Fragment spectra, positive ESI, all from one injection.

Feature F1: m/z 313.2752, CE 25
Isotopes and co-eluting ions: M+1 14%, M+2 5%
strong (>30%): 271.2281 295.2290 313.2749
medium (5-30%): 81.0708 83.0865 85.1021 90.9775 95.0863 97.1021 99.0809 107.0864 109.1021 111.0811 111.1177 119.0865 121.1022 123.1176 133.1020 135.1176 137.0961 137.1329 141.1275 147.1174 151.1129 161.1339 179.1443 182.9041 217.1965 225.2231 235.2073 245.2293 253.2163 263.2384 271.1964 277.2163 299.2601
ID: Composition C19H37O3+; not identified further. May be an in-source fragment. Retention 154 s.
Peak formulas, by exact mass: 81.0708 = C6H9+; 83.0865 = C6H11+; 85.1021 = C6H13+; 95.0863 = C7H11+; 97.1021 = C7H13+; 99.0809 = C6H11O+; 107.0864 = C8H11+; 109.1021 = C8H13+; 111.0811 = C7H11O+; 111.1177 = C8H15+; 119.0865 = C9H11+; 121.1022 = C9H13+; 123.1176 = C9H15+; 133.1020 = C10H13+; 135.1176 = C10H15+; 137.1329 = C10H17+; 147.1174 = C11H15+; 151.1129 = C10H15O+; 161.1339 = C12H17+; 217.1965 = C16H25+ loss of C3H12O3; 225.2231 = C15H29O+ loss of C4H8O2; 235.2073 = C16H27O+ loss of C3H10O2; 245.2293 = C18H29+ loss of CH8O3; 263.2384 = C18H31O+ loss of CH6O2; 271.2281 = C16H31O3+ loss of C3H6; 299.2601 = C18H35O3+ loss of CH2; 313.2749 = precursor

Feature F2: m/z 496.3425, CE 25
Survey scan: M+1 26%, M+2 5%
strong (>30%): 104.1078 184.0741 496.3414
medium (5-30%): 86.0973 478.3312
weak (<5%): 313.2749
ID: Fragments are those of a lysophosphatidylcholine. Mass fits LPC 16:0, C24H50NO7P, as [M+H]+. Branching and the place of the chain on the backbone are not determined. Retention 161 s.
Peak formulas, by exact mass: 86.0973 = C5H12N+; 104.1078 = C5H14NO+; 184.0741 = C5H15NO4P+; 496.3414 = precursor

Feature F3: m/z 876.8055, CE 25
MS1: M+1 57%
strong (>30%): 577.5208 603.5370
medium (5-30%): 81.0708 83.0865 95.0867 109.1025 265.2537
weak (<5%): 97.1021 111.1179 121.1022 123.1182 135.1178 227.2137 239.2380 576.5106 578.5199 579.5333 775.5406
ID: triacylglycerol; TG 52:2; C55H102O6; [M+NH4]+. Only the total of carbons and double bonds is known. Retention 158 s.
Peak formulas, by exact mass: 81.0708 = C6H9+; 83.0865 = C6H11+; 95.0867 = C7H11+; 97.1021 = C7H13+; 109.1025 = C8H13+; 121.1022 = C9H13+

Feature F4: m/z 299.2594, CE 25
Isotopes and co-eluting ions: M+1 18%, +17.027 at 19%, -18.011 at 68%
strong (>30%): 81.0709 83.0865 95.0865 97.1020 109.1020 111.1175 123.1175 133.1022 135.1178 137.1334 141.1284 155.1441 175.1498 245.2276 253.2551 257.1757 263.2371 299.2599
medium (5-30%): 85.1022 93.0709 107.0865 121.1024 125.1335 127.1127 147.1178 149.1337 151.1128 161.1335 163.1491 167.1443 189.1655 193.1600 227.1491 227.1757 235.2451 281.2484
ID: Level 3: related to FA 18:2, with +H2O (+18.0106 Da). 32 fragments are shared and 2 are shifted. That gives C18H35O3+. Most simply water added: a hydrated form, or a less dehydrated ion of the same compound, position undetermined. The link is tentative. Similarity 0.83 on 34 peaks. Retention 159 s.
Peak formulas, by exact mass: 81.0709 = C6H9+; 83.0865 = C6H11+; 85.1022 = C6H13+; 93.0709 = C7H9+; 95.0865 = C7H11+; 97.1020 = C7H13+; 107.0865 = C8H11+; 109.1020 = C8H13+; 111.1175 = C8H15+; 121.1024 = C9H13+; 123.1175 = C9H15+; 125.1335 = C9H17+; 127.1127 = C8H15O+; 133.1022 = C10H13+; 135.1178 = C10H15+; 137.1334 = C10H17+; 141.1284 = C9H17O+; 147.1178 = C11H15+; 149.1337 = C11H17+; 151.1128 = C10H15O+; 155.1441 = C10H19O+; 161.1335 = C12H17+; 163.1491 = C12H19+; 167.1443 = C11H19O+; 245.2276 = C18H29+ loss of 3 H2O; 299.2599 = precursor

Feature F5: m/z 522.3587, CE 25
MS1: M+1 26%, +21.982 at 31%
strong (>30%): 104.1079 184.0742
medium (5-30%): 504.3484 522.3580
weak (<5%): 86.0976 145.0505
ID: Level 3: LPC 18:1 | C26H52NO7P | [M+H]+. Double-bond position and branching are not determined. Retention 156 s.
Peak formulas, by exact mass: 86.0976 = C5H12N+; 104.1079 = C5H14NO+; 184.0742 = C5H15NO4P+; 504.3484 = C26H51NO6P+ loss of H2O; 522.3580 = precursor

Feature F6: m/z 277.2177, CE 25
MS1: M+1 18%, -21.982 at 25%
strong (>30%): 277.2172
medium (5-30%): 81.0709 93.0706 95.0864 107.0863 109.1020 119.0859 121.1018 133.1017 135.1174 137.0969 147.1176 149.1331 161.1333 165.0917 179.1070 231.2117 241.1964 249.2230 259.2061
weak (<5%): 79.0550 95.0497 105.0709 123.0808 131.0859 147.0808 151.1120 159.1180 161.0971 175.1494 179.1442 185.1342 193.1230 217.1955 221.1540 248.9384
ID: Composition C18H29O2+; not identified further. Retention 165 s.
Peak formulas, by exact mass: 79.0550 = C6H7+; 81.0709 = C6H9+; 93.0706 = C7H9+; 95.0497 = C6H7O+; 95.0864 = C7H11+; 105.0709 = C8H9+; 107.0863 = C8H11+; 109.1020 = C8H13+; 119.0859 = C9H11+; 121.1018 = C9H13+; 123.0808 = C8H11O+; 131.0859 = C10H11+; 133.1017 = C10H13+; 135.1174 = C10H15+; 137.0969 = C9H13O+; 147.0808 = C10H11O+; 147.1176 = C11H15+; 149.1331 = C11H17+; 151.1120 = C10H15O+; 159.1180 = C12H15+; 161.0971 = C11H13O+; 161.1333 = C12H17+; 165.0917 = C10H13O2+; 175.1494 = C13H19+; 179.1442 = C12H19O+ loss of C6H10O; 193.1230 = C12H17O2+ loss of C6H12; 231.2117 = C17H27+ loss of CH2O2; 241.1964 = C18H25+ loss of 2 H2O; 249.2230 = C17H29O+ loss of CO; 277.2172 = precursor

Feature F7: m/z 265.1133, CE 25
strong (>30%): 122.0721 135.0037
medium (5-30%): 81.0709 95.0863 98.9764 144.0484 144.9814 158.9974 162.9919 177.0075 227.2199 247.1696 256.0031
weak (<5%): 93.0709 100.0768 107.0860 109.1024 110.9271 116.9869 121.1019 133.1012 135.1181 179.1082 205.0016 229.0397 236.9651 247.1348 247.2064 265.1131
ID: Composition C12H17N4OS+; not identified further. Class: Diazines. Retention 166 s.
Peak formulas, by exact mass: 81.0709 = C6H9+; 95.0863 = C7H11+; 100.0768 = C5H10NO+; 109.1024 = C8H13+; 121.1019 = C9H13+; 122.0721 = C6H8N3+; 144.0484 = C6H10NOS+; 265.1131 = precursor

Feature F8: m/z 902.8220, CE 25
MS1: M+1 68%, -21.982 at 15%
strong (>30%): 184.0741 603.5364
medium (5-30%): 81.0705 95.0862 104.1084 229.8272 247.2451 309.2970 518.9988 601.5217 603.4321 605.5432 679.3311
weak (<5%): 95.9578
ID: triacylglycerol; TG 54:3; C57H104O6; [M+NH4]+. Only the total of carbons and double bonds is known. Retention 163 s.
Peak formulas, by exact mass: 81.0705 = C6H9+; 95.0862 = C7H11+; 247.2451 = C18H31+

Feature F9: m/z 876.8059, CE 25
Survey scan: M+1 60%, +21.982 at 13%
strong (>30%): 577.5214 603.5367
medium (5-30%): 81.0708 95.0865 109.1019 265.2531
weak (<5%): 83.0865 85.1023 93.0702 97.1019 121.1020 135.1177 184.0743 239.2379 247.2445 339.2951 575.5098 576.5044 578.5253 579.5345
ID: triacylglycerol; TG 52:2; C55H102O6; [M+NH4]+. Retention 165 s.
Peak formulas, by exact mass: 81.0708 = C6H9+; 83.0865 = C6H11+; 95.0865 = C7H11+; 109.1019 = C8H13+

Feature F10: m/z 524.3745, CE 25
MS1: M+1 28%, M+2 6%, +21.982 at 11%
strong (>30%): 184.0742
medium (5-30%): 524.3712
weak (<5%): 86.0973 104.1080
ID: lysophosphatidylcholine; LPC 18:0; C26H54NO7P; [M+H]+. The spectrum gives chain length, not branching or attachment site. Retention 160 s.
Peak formulas, by exact mass: 184.0742 = C5H15NO4P+; 524.3712 = precursor

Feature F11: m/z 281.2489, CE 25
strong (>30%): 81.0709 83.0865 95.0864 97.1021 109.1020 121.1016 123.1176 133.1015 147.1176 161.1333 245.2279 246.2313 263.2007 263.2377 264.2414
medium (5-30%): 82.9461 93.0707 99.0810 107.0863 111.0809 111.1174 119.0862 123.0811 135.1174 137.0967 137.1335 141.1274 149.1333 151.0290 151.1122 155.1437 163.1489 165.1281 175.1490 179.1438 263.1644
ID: Composition C18H33O2+; not identified further. Class: Fatty Acyls. Retention 164 s.
Peak formulas, by exact mass: 81.0709 = C6H9+; 83.0865 = C6H11+; 93.0707 = C7H9+; 95.0864 = C7H11+; 97.1021 = C7H13+; 99.0810 = C6H11O+; 107.0863 = C8H11+; 109.1020 = C8H13+; 111.0809 = C7H11O+; 111.1174 = C8H15+; 119.0862 = C9H11+; 121.1016 = C9H13+; 123.0811 = C8H11O+; 123.1176 = C9H15+; 133.1015 = C10H13+; 135.1174 = C10H15+; 137.0967 = C9H13O+; 137.1335 = C10H17+; 147.1176 = C11H15+; 149.1333 = C11H17+; 151.1122 = C10H15O+; 155.1437 = C10H19O+; 163.1489 = C12H19+; 165.1281 = C11H17O+; 179.1438 = C12H19O+; 245.2279 = C18H29+ loss of 2 H2O

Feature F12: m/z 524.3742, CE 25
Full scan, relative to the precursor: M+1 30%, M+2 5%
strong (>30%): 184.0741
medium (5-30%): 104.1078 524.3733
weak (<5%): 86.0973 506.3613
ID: [M+H]+ of LPC 18:0, C26H54NO7P (rule-based lipid annotation). Retention 166 s.
Peak formulas, by exact mass: 104.1078 = C5H14NO+; 184.0741 = C5H15NO4P+; 524.3733 = precursor

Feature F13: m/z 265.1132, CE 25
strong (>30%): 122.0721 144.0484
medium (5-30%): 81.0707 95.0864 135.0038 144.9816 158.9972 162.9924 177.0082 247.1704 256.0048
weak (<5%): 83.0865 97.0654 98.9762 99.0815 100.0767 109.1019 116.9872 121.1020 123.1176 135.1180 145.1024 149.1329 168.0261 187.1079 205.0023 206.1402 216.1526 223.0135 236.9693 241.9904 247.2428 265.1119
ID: Composition C12H17N4OS+; not identified further. Class: Diazines. Retention 159 s.
Peak formulas, by exact mass: 81.0707 = C6H9+; 95.0864 = C7H11+; 109.1019 = C8H13+; 122.0721 = C6H8N3+; 144.0484 = C6H10NOS+; 265.1119 = precursor

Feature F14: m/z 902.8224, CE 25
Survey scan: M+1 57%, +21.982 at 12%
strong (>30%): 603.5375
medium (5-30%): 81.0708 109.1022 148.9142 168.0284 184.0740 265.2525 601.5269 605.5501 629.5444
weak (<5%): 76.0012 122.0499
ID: triacylglycerol; TG 54:3; C57H104O6; [M+NH4]+. Only the total of carbons and double bonds is known. Retention 155 s.
Peak formulas, by exact mass: 81.0708 = C6H9+; 109.1022 = C8H13+; 603.5375 = C39H71O4+

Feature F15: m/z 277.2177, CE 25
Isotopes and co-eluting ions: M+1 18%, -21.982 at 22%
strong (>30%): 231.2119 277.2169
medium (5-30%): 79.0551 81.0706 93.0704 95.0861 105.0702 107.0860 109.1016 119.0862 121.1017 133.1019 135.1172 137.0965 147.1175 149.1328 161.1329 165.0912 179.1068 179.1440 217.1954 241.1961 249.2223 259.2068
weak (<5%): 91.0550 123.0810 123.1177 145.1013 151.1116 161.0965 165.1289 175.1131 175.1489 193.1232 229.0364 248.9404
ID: Composition C18H29O2+; not identified further. Retention 158 s.
Peak formulas, by exact mass: 79.0551 = C6H7+; 81.0706 = C6H9+; 91.0550 = C7H7+; 93.0704 = C7H9+; 95.0861 = C7H11+; 105.0702 = C8H9+; 107.0860 = C8H11+; 109.1016 = C8H13+; 119.0862 = C9H11+; 121.1017 = C9H13+; 123.0810 = C8H11O+; 123.1177 = C9H15+; 133.1019 = C10H13+; 135.1172 = C10H15+; 137.0965 = C9H13O+; 147.1175 = C11H15+; 149.1328 = C11H17+; 161.0965 = C11H13O+; 161.1329 = C12H17+; 165.1289 = C11H17O+; 175.1131 = C12H15O+; 175.1489 = C13H19+; 179.1440 = C12H19O+ loss of C6H10O; 193.1232 = C12H17O2+ loss of C6H12; 231.2119 = C17H27+ loss of CH2O2; 277.2169 = precursor

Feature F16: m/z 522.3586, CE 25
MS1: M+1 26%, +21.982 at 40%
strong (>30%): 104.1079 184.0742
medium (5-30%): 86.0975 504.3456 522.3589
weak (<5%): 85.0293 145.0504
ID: Fragments are those of a lysophosphatidylcholine. Mass fits LPC 18:1, C26H52NO7P, as [M+H]+. Double-bond position and branching are not determined. Retention 163 s.
Peak formulas, by exact mass: 86.0975 = C5H12N+; 104.1079 = C5H14NO+; 145.0504 = C6H9O4+; 184.0742 = C5H15NO4P+; 522.3589 = precursor

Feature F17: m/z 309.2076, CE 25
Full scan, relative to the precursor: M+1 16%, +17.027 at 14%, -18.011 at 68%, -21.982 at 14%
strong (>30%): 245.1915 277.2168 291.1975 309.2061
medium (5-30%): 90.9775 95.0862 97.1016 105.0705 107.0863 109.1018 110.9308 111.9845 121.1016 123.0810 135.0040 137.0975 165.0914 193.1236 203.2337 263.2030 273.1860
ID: Composition C18H29O4+; not identified further. Retention 165 s.
Peak formulas, by exact mass: 95.0862 = C7H11+; 97.1016 = C7H13+; 105.0705 = C8H9+; 107.0863 = C8H11+; 109.1018 = C8H13+; 121.1016 = C9H13+; 123.0810 = C8H11O+; 137.0975 = C9H13O+; 165.0914 = C10H13O2+; 193.1236 = C12H17O2+; 245.1915 = C17H25O+ loss of CH2O2 + H2O; 263.2030 = C17H27O2+ loss of CH2O2; 291.1975 = C18H27O3+ loss of H2O; 309.2061 = precursor

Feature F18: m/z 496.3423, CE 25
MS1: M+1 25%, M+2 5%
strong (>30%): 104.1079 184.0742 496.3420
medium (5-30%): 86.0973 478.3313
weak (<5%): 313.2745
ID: Lipid: LPC 16:0 (C24H50NO7P, [M+H]+). The spectrum gives chain length, not branching or attachment site. Retention 154 s.
Peak formulas, by exact mass: 86.0973 = C5H12N+; 104.1079 = C5H14NO+; 184.0742 = C5H15NO4P+; 496.3420 = precursor

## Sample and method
Sample origin: Mus musculus
Acquired on: Thermo Q Exactive Plus Orbitrap
Sample metadata: time: 16 weeks; material: liver; method: positive mode, reversed phase C18; treatment: high-fat diet; genotype: wild type
Dataset: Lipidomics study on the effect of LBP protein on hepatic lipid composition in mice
